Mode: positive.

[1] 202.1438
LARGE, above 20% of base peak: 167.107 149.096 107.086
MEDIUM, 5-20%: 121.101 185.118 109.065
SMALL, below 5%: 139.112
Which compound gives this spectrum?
C10H20NO3+; most likely C10H16O3 as [M+NH4]+. No structure assigned. Class: Lactones. RT = 274 s.
Annotated peaks: m/z 107.086 C8H11+; m/z 109.065 C7H9O+; m/z 121.101 C9H13+; m/z 139.112 C9H15O+; m/z 149.096 C10H13O+; m/z 167.107 C10H15O2+; m/z 185.118 C10H17O3+
Structure candidates for C10H16O3 [M+NH4]+, most likely first: 17% CC(=O)CCCCC1CCC(=O)O1 (in silico); 3% CC(=O)CCC1CC(=O)OC1(C)C; 3% 6,6-dimethyl-5-(2-oxopropyl)oxan-2-one, CC(=O)CC1CCC(=O)OC1(C)C; 77% other

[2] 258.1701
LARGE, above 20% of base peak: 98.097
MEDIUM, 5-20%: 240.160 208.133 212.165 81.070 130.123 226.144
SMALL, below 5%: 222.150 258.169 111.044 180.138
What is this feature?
C13H24NO4+; most likely C13H23NO4 as [M+H]+. No structure assigned. RT = 299 s.
Annotated peaks: m/z 81.070 C6H9+; m/z 98.097 C6H12N+; m/z 111.044 C6H7O2+; m/z 130.123 C7H16NO+; m/z 180.138 C11H18NO+; m/z 208.133 C12H18NO2+; m/z 212.165 C12H22NO2+; m/z 222.150 C13H20NO2+; m/z 226.144 C12H20NO3+; m/z 240.160 C13H22NO3+; m/z 258.169 C13H24NO4+ (precursor)
Structure candidates for C13H23NO4 [M+H]+, most likely first: 39% 6-[[(1S,2S)-2-methoxycyclohexyl]amino]-6-oxohexanoic acid, COC1CCCCC1NC(=O)CCCCC(=O)O; 7% COC1CC(NC(=O)CCCCC(=O)O)C1(C)C; 54% other

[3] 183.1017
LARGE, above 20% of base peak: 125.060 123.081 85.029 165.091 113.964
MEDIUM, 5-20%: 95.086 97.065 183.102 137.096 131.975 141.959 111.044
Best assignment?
Composition C10H15O3+; not identified further. RT = 265 s.
Annotated peaks: m/z 85.029 C4H5O2+; m/z 95.086 C7H11+; m/z 97.065 C6H9O+; m/z 111.044 C6H7O2+; m/z 123.081 C8H11O+; m/z 125.060 C7H9O2+; m/z 137.096 C9H13O+; m/z 165.091 C10H13O2+; m/z 183.102 C10H15O3+ (precursor)

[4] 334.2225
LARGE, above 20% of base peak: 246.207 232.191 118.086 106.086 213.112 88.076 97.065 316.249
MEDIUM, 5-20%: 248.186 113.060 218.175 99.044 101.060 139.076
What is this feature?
Composition C16H32NO6+; not identified further. RT = 268 s.
Annotated peaks: m/z 97.065 C6H9O+; m/z 99.044 C5H7O2+; m/z 101.060 C5H9O2+; m/z 113.060 C6H9O2+; m/z 139.076 C8H11O2+; m/z 218.175 C11H24NO3+; m/z 232.191 C12H26NO3+; m/z 246.207 C13H28NO3+; m/z 248.186 C12H26NO4+

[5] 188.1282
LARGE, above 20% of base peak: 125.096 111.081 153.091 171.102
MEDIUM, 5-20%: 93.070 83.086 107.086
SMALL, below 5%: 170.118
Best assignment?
Composition C9H18NO3+; not identified further. Class: Lactones. RT = 261 s.
Annotated peaks: m/z 83.086 C6H11+; m/z 93.070 C7H9+; m/z 107.086 C8H11+; m/z 111.081 C7H11O+; m/z 125.096 C8H13O+; m/z 153.091 C9H13O2+; m/z 170.118 C9H16NO2+; m/z 171.102 C9H15O3+

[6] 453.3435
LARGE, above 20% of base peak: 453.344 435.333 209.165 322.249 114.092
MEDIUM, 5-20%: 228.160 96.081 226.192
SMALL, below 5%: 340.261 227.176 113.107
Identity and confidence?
Composition C24H45N4O4+; not identified further. Class: Lactams. RT = 257 s.
Annotated peaks: m/z 96.081 C6H10N+; m/z 113.107 C6H13N2+; m/z 114.092 C6H12NO+; m/z 209.165 C12H21N2O+; m/z 226.192 C12H24N3O+; m/z 227.176 C12H23N2O2+; m/z 228.160 C12H22NO3+; m/z 322.249 C18H32N3O2+; m/z 340.261 C18H34N3O3+; m/z 435.333 C24H43N4O3+; m/z 453.344 C24H45N4O4+ (precursor)

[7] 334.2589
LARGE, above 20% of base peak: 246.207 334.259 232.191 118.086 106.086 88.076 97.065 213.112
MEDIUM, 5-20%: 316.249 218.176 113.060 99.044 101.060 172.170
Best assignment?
Composition C17H36NO5+; not identified further. RT = 268 s.
Annotated peaks: m/z 88.076 C4H10NO+; m/z 97.065 C6H9O+; m/z 99.044 C5H7O2+; m/z 101.060 C5H9O2+; m/z 106.086 C4H12NO2+; m/z 113.060 C6H9O2+; m/z 118.086 C5H12NO2+; m/z 172.170 C10H22NO+; m/z 218.176 C11H24NO3+; m/z 232.191 C12H26NO3+; m/z 246.207 C13H28NO3+; m/z 316.249 C17H34NO4+; m/z 334.259 C17H36NO5+ (precursor)

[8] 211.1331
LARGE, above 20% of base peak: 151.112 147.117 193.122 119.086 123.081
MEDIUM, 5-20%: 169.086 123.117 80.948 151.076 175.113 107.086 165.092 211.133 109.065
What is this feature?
Composition C12H19O3+; not identified further. RT = 278 s.
Annotated peaks: m/z 107.086 C8H11+; m/z 109.065 C7H9O+; m/z 119.086 C9H11+; m/z 123.081 C8H11O+; m/z 123.117 C9H15+; m/z 147.117 C11H15+; m/z 151.076 C9H11O2+; m/z 151.112 C10H15O+; m/z 165.092 C10H13O2+; m/z 169.086 C9H13O3+; m/z 175.113 C12H15O+; m/z 193.122 C12H17O2+; m/z 211.133 C12H19O3+ (precursor)

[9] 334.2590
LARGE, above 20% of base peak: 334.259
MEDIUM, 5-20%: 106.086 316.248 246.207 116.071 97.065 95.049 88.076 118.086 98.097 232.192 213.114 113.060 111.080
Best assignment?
Composition C17H36NO5+; not identified further. RT = 257 s.
Annotated peaks: m/z 88.076 C4H10NO+; m/z 95.049 C6H7O+; m/z 97.065 C6H9O+; m/z 98.097 C6H12N+; m/z 106.086 C4H12NO2+; m/z 111.080 C7H11O+; m/z 113.060 C6H9O2+; m/z 116.071 C5H10NO2+; m/z 118.086 C5H12NO2+; m/z 232.192 C12H26NO3+; m/z 246.207 C13H28NO3+; m/z 316.248 C17H34NO4+; m/z 334.259 C17H36NO5+ (precursor)

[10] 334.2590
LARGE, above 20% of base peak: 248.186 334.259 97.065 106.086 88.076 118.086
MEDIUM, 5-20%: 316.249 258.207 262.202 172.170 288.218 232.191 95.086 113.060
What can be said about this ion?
Composition C17H36NO5+; not identified further. RT = 274 s.
Annotated peaks: m/z 88.076 C4H10NO+; m/z 95.086 C7H11+; m/z 97.065 C6H9O+; m/z 106.086 C4H12NO2+; m/z 113.060 C6H9O2+; m/z 118.086 C5H12NO2+; m/z 172.170 C10H22NO+; m/z 232.191 C12H26NO3+; m/z 248.186 C12H26NO4+; m/z 258.207 C14H28NO3+; m/z 262.202 C13H28NO4+; m/z 288.218 C15H30NO4+; m/z 316.249 C17H34NO4+; m/z 334.259 C17H36NO5+ (precursor)

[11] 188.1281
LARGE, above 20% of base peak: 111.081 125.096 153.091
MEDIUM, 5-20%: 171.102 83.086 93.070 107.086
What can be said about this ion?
Composition C9H18NO3+; not identified further. Class: Lactones. RT = 254 s.
Annotated peaks: m/z 83.086 C6H11+; m/z 93.070 C7H9+; m/z 107.086 C8H11+; m/z 111.081 C7H11O+; m/z 125.096 C8H13O+; m/z 153.091 C9H13O2+; m/z 171.102 C9H15O3+

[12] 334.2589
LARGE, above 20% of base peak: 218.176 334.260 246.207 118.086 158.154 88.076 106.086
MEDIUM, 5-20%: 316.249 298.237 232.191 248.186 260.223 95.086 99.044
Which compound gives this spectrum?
Composition C17H36NO5+; not identified further. RT = 280 s.
Annotated peaks: m/z 88.076 C4H10NO+; m/z 95.086 C7H11+; m/z 99.044 C5H7O2+; m/z 106.086 C4H12NO2+; m/z 118.086 C5H12NO2+; m/z 158.154 C9H20NO+; m/z 218.176 C11H24NO3+; m/z 232.191 C12H26NO3+; m/z 246.207 C13H28NO3+; m/z 248.186 C12H26NO4+; m/z 260.223 C14H30NO3+; m/z 298.237 C17H32NO3+; m/z 316.249 C17H34NO4+; m/z 334.260 C17H36NO5+ (precursor)

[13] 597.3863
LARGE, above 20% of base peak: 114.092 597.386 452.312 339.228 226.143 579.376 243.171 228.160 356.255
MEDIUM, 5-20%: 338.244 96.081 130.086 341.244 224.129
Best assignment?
Level 4: C30H52N4O8 | [M+H]+. RT = 284 s.
Annotated peaks: m/z 96.081 C6H10N+; m/z 114.092 C6H12NO+; m/z 130.086 C6H12NO2+; m/z 224.129 C12H18NO3+; m/z 226.143 C12H20NO3+; m/z 228.160 C12H22NO3+; m/z 243.171 C12H23N2O3+; m/z 338.244 C18H32N3O3+; m/z 339.228 C18H31N2O4+; m/z 341.244 C18H33N2O4+; m/z 356.255 C18H34N3O4+; m/z 452.312 C24H42N3O5+; m/z 579.376 C30H51N4O7+; m/z 597.386 C30H53N4O8+ (precursor)

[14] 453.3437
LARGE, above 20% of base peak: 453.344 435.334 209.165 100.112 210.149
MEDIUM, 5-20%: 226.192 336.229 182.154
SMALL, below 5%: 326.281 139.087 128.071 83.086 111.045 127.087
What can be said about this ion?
Composition C24H45N4O4+; not identified further. Class: Lactams. RT = 272 s.
Annotated peaks: m/z 83.086 C6H11+; m/z 100.112 C6H14N+; m/z 111.045 C6H7O2+; m/z 127.087 C6H11N2O+; m/z 128.071 C6H10NO2+; m/z 139.087 C7H11N2O+; m/z 182.154 C11H20NO+; m/z 209.165 C12H21N2O+; m/z 210.149 C12H20NO2+; m/z 226.192 C12H24N3O+; m/z 326.281 C18H36N3O2+; m/z 336.229 C18H30N3O3+; m/z 435.334 C24H43N4O3+; m/z 453.344 C24H45N4O4+ (precursor)

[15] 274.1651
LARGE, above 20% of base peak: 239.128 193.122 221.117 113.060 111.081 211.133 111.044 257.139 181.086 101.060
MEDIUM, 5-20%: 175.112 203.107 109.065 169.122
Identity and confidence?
Composition C13H24NO5+; not identified further. RT = 294 s.
Annotated peaks: m/z 101.060 C5H9O2+; m/z 109.065 C7H9O+; m/z 111.044 C6H7O2+; m/z 111.081 C7H11O+; m/z 113.060 C6H9O2+; m/z 169.122 C10H17O2+; m/z 175.112 C12H15O+; m/z 181.086 C10H13O3+; m/z 193.122 C12H17O2+; m/z 203.107 C13H15O2+; m/z 211.133 C12H19O3+; m/z 221.117 C13H17O3+; m/z 239.128 C13H19O4+; m/z 257.139 C13H21O5+

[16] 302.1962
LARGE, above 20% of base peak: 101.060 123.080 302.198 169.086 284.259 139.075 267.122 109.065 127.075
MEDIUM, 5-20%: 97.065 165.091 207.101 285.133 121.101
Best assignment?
C15H28NO5+; most likely C15H24O5 as [M+NH4]+. No structure assigned. RT = 299 s.
Annotated peaks: m/z 97.065 C6H9O+; m/z 101.060 C5H9O2+; m/z 109.065 C7H9O+; m/z 121.101 C9H13+; m/z 123.080 C8H11O+; m/z 127.075 C7H11O2+; m/z 139.075 C8H11O2+; m/z 165.091 C10H13O2+; m/z 169.086 C9H13O3+; m/z 207.101 C12H15O3+; m/z 302.198 C15H28NO5+ (precursor)

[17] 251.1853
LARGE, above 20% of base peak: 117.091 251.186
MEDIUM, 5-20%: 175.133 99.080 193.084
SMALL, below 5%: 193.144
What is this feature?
C12H27O5+; most likely C12H26O5 as [M+H]+. No structure assigned. Class: Organooxygen compounds. RT = 270 s.
Annotated peaks: m/z 99.080 C6H11O+; m/z 117.091 C6H13O2+; m/z 175.133 C9H19O3+; m/z 193.144 C9H21O4+; m/z 251.186 C12H27O5+ (precursor)
Structure candidates for C12H26O5 [M+H]+, most likely first: 29% CC(O)COCC(C)OC(C)COCC(C)O; 18% Tetrapropylene glycol, CC(O)COC(C)COC(C)COC(C)CO; 17% CC(O)COC(C)COCC(C)OCC(C)O; 9% 1-[2-[2-(2-hydroxypropoxy)propoxy]propoxy]propan-2-ol, CC(O)COCC(C)OCC(C)OCC(C)O; 9% 3-[3-[3-(3-hydroxypropoxy)propoxy]propoxy]propan-1-ol, OCCCOCCCOCCCOCCCO; 18% other

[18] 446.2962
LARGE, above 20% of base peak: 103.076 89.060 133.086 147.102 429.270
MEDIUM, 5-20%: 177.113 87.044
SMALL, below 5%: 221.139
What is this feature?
C19H44NO10+; most likely C19H40O10 as [M+NH4]+. No structure assigned. Class: Organooxygen compounds. RT = 261 s.
Annotated peaks: m/z 87.044 C4H7O2+; m/z 89.060 C4H9O2+; m/z 103.076 C5H11O2+; m/z 133.086 C6H13O3+; m/z 147.102 C7H15O3+; m/z 177.113 C8H17O4+; m/z 221.139 C10H21O5+; m/z 429.270 C19H41O10+
Structure candidates for C19H40O10 [M+NH4]+, most likely first: 50% nonaethylene glycol monomethyl ether, COCCOCCOCCOCCOCCOCCOCCOCCOCCO; 50% other

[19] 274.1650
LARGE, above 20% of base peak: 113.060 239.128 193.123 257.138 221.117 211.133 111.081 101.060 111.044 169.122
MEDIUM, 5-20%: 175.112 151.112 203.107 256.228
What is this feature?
C13H24NO5+; most likely C13H20O5 as [M+NH4]+. No structure assigned. RT = 305 s.
Annotated peaks: m/z 101.060 C5H9O2+; m/z 111.044 C6H7O2+; m/z 111.081 C7H11O+; m/z 113.060 C6H9O2+; m/z 151.112 C10H15O+; m/z 169.122 C10H17O2+; m/z 175.112 C12H15O+; m/z 193.123 C12H17O2+; m/z 203.107 C13H15O2+; m/z 211.133 C12H19O3+; m/z 221.117 C13H17O3+; m/z 239.128 C13H19O4+; m/z 257.138 C13H21O5+
Structure candidates for C13H20O5 [M+NH4]+, most likely first: 37% CC1CC(C)(C2OC(=O)C(C)C(O)C2C)OC1=O; 8% CC(=O)C1(C)CC2(O)CC(C)(C(C)=O)OC2(C)O1; 55% other

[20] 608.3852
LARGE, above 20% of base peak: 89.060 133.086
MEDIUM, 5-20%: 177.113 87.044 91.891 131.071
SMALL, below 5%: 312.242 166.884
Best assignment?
C26H54O14, seen as [M+NH4]+; assigned to HO-PEG13-OH, OCCOCCOCCOCCOCCOCCOCCOCCOCCOCCOCCOCCOCCO. Class: Organooxygen compounds. RT = 269 s.
Annotated peaks: m/z 87.044 C4H7O2+; m/z 89.060 C4H9O2+ (*CCOCCO); m/z 131.071 C6H11O3+; m/z 133.086 C6H13O3+ (*CCOCCOCCO); m/z 177.113 C8H17O4+ (*CCOCCOCCOCCO)
Structure candidates for C26H54O14 [M+NH4]+, most likely first: 96% HO-PEG13-OH, OCCOCCOCCOCCOCCOCCOCCOCCOCCOCCOCCOCCOCCO; 4% other

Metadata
Source given for the study: Ocean Environmental Samples
Instrument: Q Exactive
Run details: method: Q Exactive LC-MS
Project: 220420 PlumesBlooms EnvMetabOrbi
